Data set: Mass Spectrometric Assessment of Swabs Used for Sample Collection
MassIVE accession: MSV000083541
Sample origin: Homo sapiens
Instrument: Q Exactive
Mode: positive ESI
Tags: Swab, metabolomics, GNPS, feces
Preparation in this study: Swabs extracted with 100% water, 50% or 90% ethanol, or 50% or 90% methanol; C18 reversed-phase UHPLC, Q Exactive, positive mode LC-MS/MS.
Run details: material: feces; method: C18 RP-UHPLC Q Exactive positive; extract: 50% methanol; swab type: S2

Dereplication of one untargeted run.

{"title": "F1", "parent_mz": 354.2646, "charge": "1+", "retention_time_s": 338, "peaks": [[100.1121, 999, "C6H14N+"], [354.2664, 900, "C20H36NO4+ precursor"], [335.1903, 315], [81.0699, 274, "C6H9+"], [294.2428, 267, "C18H32NO2+ (loss of C2H4O2)"], [95.0855, 265, "C7H11+"], [142.1231, 252, "C8H16NO+"], [109.1012, 246, "C8H13+"], [154.1232, 230, "C9H16NO+"], [336.2543, 214, "C20H34NO3+ (loss of H2O)"], [69.0703, 135, "C5H9+"], [196.1339, 131, "C11H18NO2+ (loss of C9H18O2)"], [121.1018, 124, "C9H13+"], [67.0547, 120, "C5H7+"]]}
Call: Composition C20H36NO4+; not identified further. Confidence 0.98.

{"title": "F2", "parent_mz": 301.2005, "charge": "1+", "retention_time_s": 338, "peaks": [[89.0234, 999, "C3H5O3+"], [55.0548, 265, "C4H7+"], [143.0706, 258, "C7H11O3+ (loss of C9H18O2)"], [145.0861, 218, "C7H13O3+ (loss of C9H16O2)"], [83.0493, 175, "C5H7O+"], [71.0131, 143, "C3H3O2+"], [57.0704, 82, "C4H9+"]]}
Call: Composition C16H29O5+; not identified further. Class: Fatty Acyls. Confidence 0.95.
Chance of each structure for C16H28O5 [M+H]+: C=C(C)COC(CC(=O)OCCCC)C(=O)OCCCC (in silico) 0.07; C=CCCOC(CC(=O)OCCCC)C(=O)OCCCC (in silico) 0.03; not listed 0.90

{"title": "F3", "parent_mz": 395.1685, "charge": "1+", "retention_time_s": 339, "peaks": [[395.1662, 999, "C18H28NaO8+ precursor"], [93.0700, 619, "C7H9+"], [137.0599, 554, "C8H9O2+"], [91.0544, 400, "C7H7+"], [335.1466, 385, "C16H24NaO6+ (loss of C2H4O2)"], [353.2005, 344], [155.0705, 302, "C8H11O3+"], [371.2122, 276], [197.0807, 272, "C10H13O4+ (loss of C8H15NaO4)"], [335.1884, 169], [372.2149, 148], [81.0701, 143, "C6H9+"], [107.0858, 134, "C8H11+"], [215.0915, 126, "C10H15O5+ (loss of C8H13NaO3)"]]}
Call: C18H28NaO8+; most likely C18H28O8 as [M+Na]+. No structure assigned. Confidence 0.91.

{"title": "F4", "parent_mz": 309.2417, "charge": "1+", "retention_time_s": 340, "peaks": [[309.2426, 999, "C19H33O3+ precursor"], [81.0701, 599, "C6H9+"], [95.0856, 428, "C7H11+"], [291.1956, 379], [69.0703, 348, "C5H9+"], [93.0700, 290, "C7H9+"], [123.0809, 281, "C8H11O+ (loss of C11H22O2)"], [67.0547, 230, "C5H7+"], [107.0856, 226, "C8H11+"], [291.2312, 216, "C19H31O2+ (loss of H2O)"], [55.0184, 201, "C3H3O+"], [57.0703, 199, "C4H9+"], [71.0858, 192, "C5H11+"], [139.1119, 190, "C9H15O+ (loss of C10H18O2)"]]}
Call: Composition C19H33O3+; not identified further. Confidence 1.00.
Chance of each structure for C19H32O3 [M+H]+: 7-(5-hexyl-3,4-dimethylfuran-2-yl)heptanoic acid, CCCCCCc1oc(CCCCCCC(=O)O)c(C)c1C 0.23; 8-(3,4-dimethyl-5-pentylfuran-2-yl)octanoic acid, CCCCCc1oc(CCCCCCCC(=O)O)c(C)c1C 0.03; not listed 0.74

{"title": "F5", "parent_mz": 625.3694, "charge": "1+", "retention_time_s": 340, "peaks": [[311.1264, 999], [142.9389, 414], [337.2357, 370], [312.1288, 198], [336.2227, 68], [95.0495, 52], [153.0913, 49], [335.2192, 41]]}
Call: Unknown.

{"title": "F6", "parent_mz": 249.2216, "charge": "1+", "retention_time_s": 340, "peaks": [[249.2215, 999, "C17H29O+ precursor"], [57.0704, 559, "C4H9+ (loss of C13H20O)"], [95.0858, 522, "C7H11+ (loss of C10H18O)"], [81.0702, 512, "C6H9+ (loss of C11H20O)"], [107.0858, 502, "C8H11+ (loss of C9H18O)"], [231.2105, 394, "C17H27+ (loss of H2O)"], [109.1015, 368, "C8H13+ (loss of C9H16O)"], [67.0547, 341, "C5H7+ (loss of C12H22O)"], [127.1121, 305, "C8H15O+ (loss of C9H14)"], [133.1008, 300, "C10H13+ (loss of C7H16O)"], [105.0700, 261, "C8H9+ (loss of C9H20O)"], [147.1170, 249, "C11H15+ (loss of C6H14O)"], [121.1014, 245, "C9H13+ (loss of C8H16O)"], [91.0544, 240, "C7H7+ (loss of C10H22O)"]]}
Call: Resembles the [M+H-H2O]+ spectrum of FA 16:1 (m/z 237.2213); the precursor differs by +C. That gives C17H29O+. Treat the relationship as a lead only.

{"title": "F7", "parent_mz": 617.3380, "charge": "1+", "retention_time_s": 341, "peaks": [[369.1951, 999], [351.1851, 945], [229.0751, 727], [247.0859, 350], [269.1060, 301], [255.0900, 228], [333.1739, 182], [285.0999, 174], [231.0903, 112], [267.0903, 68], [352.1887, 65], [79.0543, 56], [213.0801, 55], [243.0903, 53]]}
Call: Not annotated.

{"title": "F8", "parent_mz": 206.1541, "charge": "1+", "retention_time_s": 342, "peaks": [[206.1542, 999, "C13H20NO+ precursor"], [164.1437, 586, "C11H18N+ (loss of C2H2O)"], [71.0859, 357, "C5H11+ (loss of C8H9NO)"], [99.0806, 216, "C6H11O+ (loss of C7H9N)"], [189.1636, 88], [95.0856, 76, "C7H11+ (loss of C6H9NO)"], [147.1168, 72, "C11H15+ (loss of C2H5NO)"], [108.0807, 68, "C7H10N+ (loss of C6H10O)"], [81.0701, 65, "C6H9+ (loss of C7H11NO)"], [149.0965, 62, "C10H13O+ (loss of C3H7N)"], [107.0855, 61, "C8H11+ (loss of C5H9NO)"], [188.1436, 59, "C13H18N+ (loss of H2O)"], [121.1013, 58, "C9H13+ (loss of C4H7NO)"], [109.1013, 57, "C8H13+ (loss of C5H7NO)"]]}
Call: Composition C13H20NO+; not identified further. Confidence 0.93.

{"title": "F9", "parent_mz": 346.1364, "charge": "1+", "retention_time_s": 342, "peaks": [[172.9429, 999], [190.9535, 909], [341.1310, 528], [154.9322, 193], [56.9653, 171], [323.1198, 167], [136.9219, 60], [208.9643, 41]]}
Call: Unassigned.

{"title": "F10", "parent_mz": 276.1592, "charge": "1+", "retention_time_s": 343, "peaks": [[105.0336, 999, "C7H5O+ (loss of C9H17NO2)"], [154.1227, 145, "C9H16NO+ (loss of C7H6O2)"], [276.1594, 109, "C16H22NO3+ precursor"]]}
Call: C16H22NO3+; most likely C16H21NO3 as [M+H]+. No structure assigned. Confidence 0.78.

{"title": "F11", "parent_mz": 261.2212, "charge": "1+", "retention_time_s": 345, "peaks": [[261.2207, 999, "C18H29O+ precursor"], [243.2110, 348, "C18H27+ (loss of H2O)"], [147.1169, 305, "C11H15+ (loss of C7H14O)"], [95.0857, 301, "C7H11+ (loss of C11H18O)"], [163.1117, 300, "C11H15O+ (loss of C7H14)"], [81.0700, 296, "C6H9+ (loss of C12H20O)"], [121.1011, 287, "C9H13+ (loss of C9H16O)"], [69.0703, 268, "C5H9+ (loss of C13H20O)"], [107.0853, 264, "C8H11+ (loss of C10H18O)"], [119.0856, 253, "C9H11+ (loss of C9H18O)"], [145.1017, 238, "C11H13+ (loss of C7H16O)"], [161.1325, 231, "C12H17+ (loss of C6H12O)"], [133.1011, 230, "C10H13+ (loss of C8H16O)"], [93.0698, 228, "C7H9+ (loss of C11H20O)"]]}
Call: Composition C18H29O+; not identified further. Confidence 1.00.

{"title": "F12", "parent_mz": 277.2159, "charge": "1+", "retention_time_s": 346, "peaks": [[277.2161, 999, "C18H29O2+ precursor"], [81.0701, 398, "C6H9+ (loss of C12H20O2)"], [93.0700, 384, "C7H9+ (loss of C11H20O2)"], [179.1433, 343, "C12H19O+ (loss of C6H10O)"], [71.0859, 297, "C5H11+"], [119.0856, 287, "C9H11+ (loss of C9H18O2)"], [57.0704, 250, "C4H9+"], [67.0546, 247, "C5H7+"], [95.0857, 244, "C7H11+ (loss of C11H18O2)"], [81.0337, 240, "C5H5O+ (loss of C13H24O)"], [105.0337, 235, "C7H5O+ (loss of C11H24O)"], [133.1013, 231, "C10H13+ (loss of C8H16O2)"], [107.0857, 194, "C8H11+ (loss of C10H18O2)"], [121.1012, 187, "C9H13+ (loss of C9H16O2)"]]}
Call: Composition C18H29O2+; not identified further. Confidence 1.00.

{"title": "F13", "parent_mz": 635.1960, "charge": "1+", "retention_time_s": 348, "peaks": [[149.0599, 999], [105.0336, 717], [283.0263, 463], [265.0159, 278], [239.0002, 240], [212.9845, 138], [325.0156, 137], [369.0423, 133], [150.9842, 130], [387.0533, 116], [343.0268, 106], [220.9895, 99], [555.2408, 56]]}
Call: Unassigned.

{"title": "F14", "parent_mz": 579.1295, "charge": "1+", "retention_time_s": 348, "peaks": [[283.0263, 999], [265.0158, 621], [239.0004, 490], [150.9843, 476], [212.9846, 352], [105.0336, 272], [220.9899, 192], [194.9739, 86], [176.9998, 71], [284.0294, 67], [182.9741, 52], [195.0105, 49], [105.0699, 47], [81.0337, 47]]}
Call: Unknown.

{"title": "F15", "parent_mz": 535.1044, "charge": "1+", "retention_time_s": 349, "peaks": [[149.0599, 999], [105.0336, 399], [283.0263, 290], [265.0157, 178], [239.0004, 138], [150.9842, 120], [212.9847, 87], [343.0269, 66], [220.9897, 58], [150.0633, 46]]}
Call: Unassigned.

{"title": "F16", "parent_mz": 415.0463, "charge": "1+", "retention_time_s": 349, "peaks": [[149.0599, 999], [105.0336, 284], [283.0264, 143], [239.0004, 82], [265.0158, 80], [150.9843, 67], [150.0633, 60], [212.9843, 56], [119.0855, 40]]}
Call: No annotation.

{"title": "F17", "parent_mz": 281.2471, "charge": "1+", "retention_time_s": 350, "peaks": [[81.0701, 999, "C6H9+"], [95.0856, 946, "C7H11+ (loss of C11H22O2)"], [83.0857, 798, "C6H11+ (loss of C12H22O2)"], [69.0702, 792, "C5H9+"], [109.1013, 613, "C8H13+ (loss of C10H20O2)"], [97.1013, 612, "C7H13+ (loss of C11H20O2)"], [57.0704, 512, "C4H9+"], [71.0859, 508, "C5H11+"], [67.0546, 449, "C5H7+"], [55.0548, 329, "C4H7+"], [133.1013, 305, "C10H13+ (loss of C8H20O2)"], [123.1169, 278, "C9H15+ (loss of C9H18O2)"], [245.2266, 248, "C18H29+ (loss of 2 H2O)"], [93.0700, 236, "C7H9+ (loss of C11H24O2)"]]}
Call: Composition C18H33O2+; not identified further. Class: Fatty Acyls. Confidence 1.00.

{"title": "F18", "parent_mz": 732.5484, "charge": "1+", "retention_time_s": 350, "peaks": [[59.0497, 999, "C3H7O+"], [117.0912, 361, "C6H13O2+"], [175.1331, 100, "C9H19O3+"], [57.0341, 72, "C3H5O+"], [115.0756, 46, "C6H11O2+"]]}
Call: C36H74O13, seen as [M+NH4]+; assigned to PPG (12), CC(O)COC(C)COC(C)COC(C)COC(C)COC(C)COC(C)COC(C)COC(C)COC(C)COC(C)COC(C)CO. Confidence 0.95.
Chance of each structure for C36H74O13 [M+NH4]+: PPG (12), CC(O)COC(C)COC(C)COC(C)COC(C)COC(C)COC(C)COC(C)COC(C)COC(C)COC(C)COC(C)CO 0.95; not listed 0.05

{"title": "F19", "parent_mz": 299.2575, "charge": "1+", "retention_time_s": 352, "peaks": [[95.0856, 999, "C7H11+"], [81.0701, 969, "C6H9+"], [57.0703, 754, "C4H9+"], [69.0702, 665, "C5H9+"], [83.0858, 656, "C6H11+"], [71.0860, 614, "C5H11+"], [97.1015, 594, "C7H13+"], [67.0547, 501, "C5H7+"], [109.1012, 495, "C8H13+ (loss of C10H22O3)"], [141.0184, 459], [111.1173, 403, "C8H15+ (loss of C10H20O3)"], [123.0076, 348], [133.1017, 330, "C10H13+ (loss of C8H22O3)"], [105.0335, 311]]}
Call: Composition C18H35O3+; not identified further. Class: Fatty Acyls. Confidence 1.00.

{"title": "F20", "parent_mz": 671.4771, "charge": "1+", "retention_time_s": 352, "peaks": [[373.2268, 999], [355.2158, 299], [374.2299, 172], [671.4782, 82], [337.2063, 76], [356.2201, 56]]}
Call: Not annotated.

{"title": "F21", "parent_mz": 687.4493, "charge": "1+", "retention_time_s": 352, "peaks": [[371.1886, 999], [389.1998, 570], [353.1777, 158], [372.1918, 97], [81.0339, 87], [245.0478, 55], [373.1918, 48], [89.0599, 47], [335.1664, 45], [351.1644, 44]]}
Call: No annotation.

{"title": "F22", "parent_mz": 245.2263, "charge": "1+", "retention_time_s": 353, "peaks": [[245.2264, 999, "C18H29+ precursor"], [133.1014, 350, "C10H13+ (loss of C8H16)"], [147.1168, 327, "C11H15+ (loss of C7H14)"], [161.1326, 296, "C12H17+ (loss of C6H12)"], [119.0857, 286, "C9H11+ (loss of C9H18)"], [107.0857, 283, "C8H11+ (loss of C10H18)"], [95.0857, 267, "C7H11+ (loss of C11H18)"], [125.0965, 254], [175.1484, 191, "C13H19+ (loss of C5H10)"], [81.0700, 189, "C6H9+ (loss of C12H20)"], [105.0698, 188, "C8H9+ (loss of C10H20)"], [189.1121, 183], [97.1012, 182, "C7H13+ (loss of C11H16)"], [121.1015, 178, "C9H13+ (loss of C9H16)"]]}
Call: Composition C18H29+; not identified further. Confidence 1.00.

{"title": "F23", "parent_mz": 468.3318, "charge": "1+", "retention_time_s": 353, "peaks": [[468.3330, 999, "C26H46NO6+ precursor"], [126.1278, 404, "C8H16N+"], [280.2271, 252, "C17H30NO2+ (loss of C9H16O4)"], [198.1490, 197, "C11H20NO2+"], [100.1122, 181, "C6H14N+"], [296.2215, 177, "C17H30NO3+ (loss of C9H16O3)"], [125.0964, 119, "C8H13O+"], [154.1228, 116, "C9H16NO+"], [95.0856, 106, "C7H11+"], [67.0545, 104, "C5H7+"], [172.1334, 90, "C9H18NO2+"], [71.0859, 90, "C5H11+"], [109.1012, 90, "C8H13+"], [278.2122, 90, "C17H28NO2+ (loss of C9H18O4)"]]}
Call: Tentative composition C26H46NO6+. Confidence 0.81.

{"title": "F24", "parent_mz": 356.2798, "charge": "1+", "retention_time_s": 356, "peaks": [[356.2800, 999, "C20H38NO4+ precursor"], [296.2585, 434, "C18H34NO2+ (loss of C2H4O2)"], [154.1228, 404, "C9H16NO+"], [172.1335, 317, "C9H18NO2+ (loss of C11H20O2)"], [95.0857, 298, "C7H11+"], [105.0337, 292, "C7H5O+"], [81.0700, 282, "C6H9+"], [169.1226, 240, "C10H17O2+ (loss of C10H21NO2)"], [109.1015, 230, "C8H13+"], [279.2329, 181, "C18H31O2+ (loss of C2H7NO2)"], [67.0546, 170, "C5H7+"], [57.0704, 160, "C4H9+"], [140.1071, 151, "C8H14NO+"], [121.1015, 150, "C9H13+"]]}
Call: Composition C20H38NO4+; not identified further. Confidence 0.99.

{"title": "F25", "parent_mz": 253.2524, "charge": "1+", "retention_time_s": 358, "peaks": [[71.0859, 999, "C5H11+ (loss of C12H22O)"], [57.0704, 782, "C4H9+ (loss of C13H24O)"], [81.0701, 748, "C6H9+ (loss of C11H24O)"], [95.0856, 665, "C7H11+ (loss of C10H22O)"], [141.1275, 360, "C9H17O+ (loss of C8H16)"], [109.1013, 319, "C8H13+ (loss of C9H20O)"], [67.0546, 302, "C5H7+ (loss of C12H26O)"], [123.1169, 278, "C9H15+ (loss of C8H18O)"], [155.1432, 274, "C10H19O+ (loss of C7H14)"], [253.2528, 262, "C17H33O+ precursor"], [85.1013, 255, "C6H13+ (loss of C11H20O)"], [83.0857, 180, "C6H11+ (loss of C11H22O)"], [97.1013, 177, "C7H13+ (loss of C10H20O)"], [69.0703, 161, "C5H9+ (loss of C12H24O)"]]}
Call: Composition C17H33O+; not identified further. Class: Fatty Acyls. Confidence 1.00.

{"title": "F26", "parent_mz": 520.2176, "charge": "1+", "retention_time_s": 359, "peaks": [[149.0600, 999, "C9H9O2+"], [193.0862, 128, "C11H13O3+"], [105.0336, 122, "C7H5O+"], [99.0441, 49, "C5H7O2+"], [150.0632, 42]]}
Call: C26H34NO10+; most likely C26H30O10 as [M+NH4]+. No structure assigned. Class: Benzene and substituted derivatives. Confidence 0.97.
Chance of each structure for C26H30O10 [M+NH4]+: O=C(CCC(=O)OCCOCCOC(=O)c1ccccc1)OCCOCCOC(=O)c1ccccc1 (in silico) 0.23; not listed 0.77

{"title": "F27", "parent_mz": 371.1883, "charge": "1+", "retention_time_s": 359, "peaks": [[371.1879, 999, "C19H31O5S+ precursor"], [353.1776, 426, "C19H29O4S+ (loss of H2O)"], [351.1622, 220], [89.0598, 213], [335.1669, 190, "C19H27O3S+ (loss of 2 H2O)"], [245.0473, 151, "C10H13O5S+ (loss of C9H18)"], [369.1735, 122], [133.0861, 96], [109.1013, 85, "C8H13+"], [57.0705, 64, "C4H9+"], [95.0857, 62, "C7H11+"], [97.1012, 41, "C7H13+"], [107.0857, 40, "C8H11+"], [125.0964, 39, "C8H13O+"]]}
Call: Precursor ion composition C19H31O5S+; no structure assigned.

{"title": "F28", "parent_mz": 379.3051, "charge": "1+", "retention_time_s": 362, "peaks": [[89.0598, 999, "C4H9O2+"], [133.0860, 460, "C6H13O3+"], [85.1013, 459, "C6H13+"], [71.0859, 443, "C5H11+"], [57.0704, 346, "C4H9+"], [239.1495, 104, "C10H23O6+ (loss of C10H20)"], [177.1121, 92, "C8H17O4+"], [83.0856, 87, "C6H11+"]]}
Call: Composition C20H43O6+; not identified further. Class: Organooxygen compounds. Confidence 1.00.

{"title": "F29", "parent_mz": 687.4903, "charge": "1+", "retention_time_s": 363, "peaks": [[89.0599, 999, "C4H9O2+"], [133.0861, 488, "C6H13O3+"], [85.1013, 376, "C6H13+"], [71.0859, 292, "C5H11+"], [57.0704, 271, "C4H9+"], [177.1125, 167, "C8H17O4+"], [87.0442, 159, "C4H7O2+"], [83.0857, 92, "C6H11+"], [79.0544, 78, "C6H7+"], [73.0651, 74, "C4H9O+"], [95.0491, 58, "C6H7O+"], [373.1191, 53], [131.0858, 52, "C10H11+"], [81.0334, 48, "C5H5O+"]]}
Call: C34H71O13+; most likely C34H70O13 as [M+H]+. No structure assigned. Confidence 0.93.
Chance of each structure for C34H70O13 [M+H]+: CCCCCCCCCCOCCOCCOCCOCCOCCOCCOCCOCCOCCOCCOCCOCCO 0.48; not listed 0.52

{"title": "F30", "parent_mz": 616.4629, "charge": "1+", "retention_time_s": 364, "peaks": [[89.0598, 999, "C4H9O2+"], [133.0861, 627, "C6H13O3+"], [85.1014, 415, "C6H13+"], [71.0859, 371, "C5H11+"], [57.0704, 283, "C4H9+"], [177.1124, 181, "C8H17O4+"], [87.0443, 101, "C4H7O2+"], [83.0856, 100, "C6H11+"], [117.0913, 81, "C6H13O2+"], [73.0651, 80, "C4H9O+"], [99.1170, 56, "C7H15+"], [141.1640, 46]]}
Call: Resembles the [M+NH4]+ spectrum of Polidocanol (CCCCCCCCCCCCOCCOCCOCCOCCOCCOCCOCCOCCOCCO, m/z 600.4681); the precursor differs by +O. That gives C30H62O11 ([M+NH4]+). Probably an extra oxygen (hydroxylated or oxidized form); the site is not known. Treat the relationship as a lead only.

{"title": "F31", "parent_mz": 643.4630, "charge": "1+", "retention_time_s": 366, "peaks": [[89.0598, 999, "C4H9O2+"], [133.0860, 490, "C6H13O3+"], [85.1014, 351, "C6H13+"], [71.0859, 334, "C5H11+"], [57.0704, 253, "C4H9+"], [101.0599, 157, "C5H9O2+"], [87.0442, 155, "C4H7O2+"], [177.1125, 70, "C8H17O4+"], [93.0697, 64, "C7H9+"], [83.0858, 62, "C6H11+"], [91.0543, 52, "C7H7+"], [117.0908, 49, "C6H13O2+"], [105.0702, 48, "C8H9+"], [79.0544, 48, "C6H7+"]]}
Call: C32H67O12+; most likely C32H66O12 as [M+H]+. No structure assigned. Class: Organooxygen compounds. Confidence 0.95.
Chance of each structure for C32H66O12 [M+H]+: CCCCCCCCCCOCCOCCOCCOCCOCCOCCOCCOCCOCCOCCOCCO 0.49; not listed 0.51

{"title": "F32", "parent_mz": 310.2371, "charge": "1+", "retention_time_s": 367, "peaks": [[310.2375, 999, "C18H32NO3+ precursor"], [292.2267, 216, "C18H30NO2+ (loss of H2O)"], [282.2426, 158, "C17H32NO2+ (loss of CO)"], [154.1227, 89, "C9H16NO+ (loss of C9H16O2)"], [96.0809, 67, "C6H10N+"], [109.1014, 65, "C8H13+"], [81.0701, 62, "C6H9+"], [95.0856, 61, "C7H11+"], [67.0546, 61, "C5H7+"], [93.0699, 60, "C7H9+"], [138.1277, 49, "C9H16N+ (loss of C9H16O3)"], [140.1438, 48, "C9H18N+ (loss of C9H14O3)"], [79.0545, 48, "C6H7+"], [139.1118, 35, "C9H15O+ (loss of C9H17NO2)"]]}
Call: Composition C18H32NO3+; not identified further. Confidence 0.99.

{"title": "F33", "parent_mz": 219.2107, "charge": "1+", "retention_time_s": 369, "peaks": [[219.2110, 999, "C16H27+ precursor"], [121.1012, 583, "C9H13+ (loss of C7H14)"], [135.1169, 567, "C10H15+ (loss of C6H12)"], [149.1326, 441, "C11H17+ (loss of C5H10)"], [107.0856, 425, "C8H11+ (loss of C8H16)"], [81.0701, 368, "C6H9+ (loss of C10H18)"], [93.0700, 348, "C7H9+ (loss of C9H18)"], [95.0856, 347, "C7H11+ (loss of C9H16)"], [163.1482, 309, "C12H19+ (loss of C4H8)"], [109.1012, 192, "C8H13+ (loss of C8H14)"], [67.0546, 181, "C5H7+ (loss of C11H20)"], [79.0545, 163, "C6H7+ (loss of C10H20)"], [69.0702, 145, "C5H9+ (loss of C11H18)"], [123.1169, 143, "C9H15+ (loss of C7H12)"]]}
Call: Composition C16H27+; not identified further. Confidence 1.00.
